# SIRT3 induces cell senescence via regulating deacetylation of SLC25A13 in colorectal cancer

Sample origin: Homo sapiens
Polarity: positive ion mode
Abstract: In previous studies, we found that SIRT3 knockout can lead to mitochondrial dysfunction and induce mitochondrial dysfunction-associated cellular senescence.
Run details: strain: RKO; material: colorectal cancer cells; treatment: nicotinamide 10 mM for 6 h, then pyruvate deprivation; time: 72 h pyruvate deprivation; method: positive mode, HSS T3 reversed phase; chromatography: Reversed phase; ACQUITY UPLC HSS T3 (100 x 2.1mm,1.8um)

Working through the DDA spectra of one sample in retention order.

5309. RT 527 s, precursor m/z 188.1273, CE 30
72.0813 7 C4H10N+
83.0859 11 C6H11+
86.0604 5 C4H8NO+
87.0443 5 C4H7O2+
97.1013 20 C7H13+ (loss of C2H5NO3)
107.0855 22 C8H11+ (loss of CH7NO3)
115.0390 5 C5H7O3+ (loss of C4H11N)
118.0651 6 C8H8N+ (loss of CH10O3)
124.1118 11 C8H14N+ (loss of CH2O2 + H2O)
125.0957 25 C8H13O+ (loss of CH5NO2)
135.0799 21 C9H11O+ (loss of 2 H2O + NH3)
142.0861 12 C7H12NO2+ (loss of C2H6O)
142.1220 24 C8H16NO+ (loss of CH2O2)
144.0806 7
146.0596 36
153.0903 18 C9H13O2+ (loss of H2O + NH3)
160.0959 6 C7H14NO3+ (loss of C2H4)
170.0806 8
170.1168 100 C9H16NO2+ (loss of H2O)
171.1020 4 C9H15O3+ (loss of NH3)
171.1200 9
188.1275 6 precursor
Annotation: C9H18NO3+; most likely C9H17NO3 as [M+H]+. No structure assigned.

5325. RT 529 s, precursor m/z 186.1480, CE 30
57.0706 6 C4H9+
58.0657 12 C3H8N+
81.0702 9 C6H9+
84.0447 13 C4H6NO+
85.0651 46 C5H9O+
86.0603 82 C4H8NO+
98.0602 7 C5H8NO+ (loss of C5H12O)
112.0757 15 C6H10NO+ (loss of C4H10O)
119.9749 5
123.1166 70 C9H15+ (loss of CH5NO2)
123.9451 4
124.0390 5
126.0547 48
130.0859 28 C6H12NO2+ (loss of C4H8)
138.0544 4
140.0701 20
144.0650 16
163.9396 4
168.0645 7
168.1376 6 C10H18NO+ (loss of H2O)
181.9503 7
186.1481 100 precursor
Annotation: The ion is C10H20NO2+.

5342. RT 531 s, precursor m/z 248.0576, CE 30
88.0218 6 C3H6NS+
130.0318 4 C5H8NOS+
156.0649 58 C7H10NO3+ (loss of C2H4O2S)
157.0685 4
174.0577 12 C7H12NO2S+ (loss of C2H2O3)
184.0419 4 C8H10NO2S+ (loss of CH2O2 + H2O)
202.0525 100 C8H12NO3S+ (loss of CH2O2)
203.0556 8
248.0574 22 precursor
Annotation: The ion is C9H14NO5S+.

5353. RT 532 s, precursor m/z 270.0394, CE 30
57.0705 1 C4H9+
81.0700 2 C6H9+
83.0858 1 C6H11+
84.0810 1 C5H10N+
102.0913 1 C5H12NO+
122.0573 2 C5H9NNaO+
123.1163 2
126.0910 4 C7H12NO+
128.9973 1 C3H6NaO2S+
131.0484 1 C9H7O+
136.0611 1 C4H10NO4+
143.0940 1
148.0725 4 C7H11NNaO+
154.0297 1 C5H9NNaOS+
198.0192 3 C6H9NNaO3S+ (loss of C3H4O2)
202.1069 2
208.0392 2 C8H11NNaO2S+ (loss of CH2O3)
224.0349 1 C8H11NNaO3S+ (loss of CH2O2)
226.0140 1 C7H9NNaO4S+ (loss of C2H4O)
226.0499 2 C8H13NNaO3S+ (loss of CO2)
242.2466 1
270.0394 100 precursor
Annotation: The ion is C9H13NNaO5S+. This ion alone may not settle the call.

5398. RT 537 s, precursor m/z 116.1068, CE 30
57.0705 21 C4H9+ (loss of C2H5NO)
60.0450 80 C2H6NO+ (loss of C4H8)
70.0656 100 C4H8N+ (loss of C2H6O)
71.0690 4
72.0448 4
74.0969 6 C4H12N+ (loss of C2H2O)
74.9380 9
88.0760 3
92.9483 7
116.1068 74 precursor
Annotation: The ion is C6H14NO+.

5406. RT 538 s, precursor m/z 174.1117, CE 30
55.0549 6 C4H7+
58.0658 5 C3H8N+
60.0450 54 C2H6NO+
73.0652 53 C4H9O+
83.0494 100 C5H7O+ (loss of C3H9NO2)
86.0967 29 C5H12N+ (loss of C3H4O3)
100.0758 11 C5H10NO+ (loss of C3H6O2)
114.0546 4
115.0753 9 C6H11O2+ (loss of C2H5NO)
128.0164 4
128.0700 7 C6H10NO2+ (loss of C2H6O)
128.1067 14 C7H14NO+ (loss of CH2O2)
132.1014 20 C6H14NO2+ (loss of C2H2O)
142.0857 86 C7H12NO2+ (loss of CH4O)
143.0894 5
146.0596 5
146.0804 3
150.9408 3
151.9384 16
156.0645 5
169.9491 4
174.1117 11 precursor
Annotation: C8H16NO3+; most likely C8H15NO3 as [M+H]+. No structure assigned.

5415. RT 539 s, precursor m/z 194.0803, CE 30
76.0397 82 C2H6NO2+
91.0544 100 C7H7+ benzyl/tropylium
92.0577 5
Annotation: C10H11NO3, seen as [M+H]+. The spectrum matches Phenylacetylglycine, OC(Cc1ccccc1)=NCC(=O)O (MSI level 2).

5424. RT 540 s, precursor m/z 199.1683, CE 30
55.0549 10 C4H7+
55.9351 7
69.0704 100 C5H9+
70.0737 5
71.0496 9 C4H7O+
74.0969 29
83.0858 9 C6H11+
100.0758 10
111.1168 74 C8H15+ (loss of C4H8O2)
114.0548 10
121.1008 7 C9H13+ (loss of C3H10O2)
123.0803 10
128.9504 40
135.9450 13
146.9608 38
148.9762 9
153.9553 13
154.0854 9
158.9607 14
163.0862 5
169.9768 5
176.9717 11
Annotation: The ion is C12H23O2+.
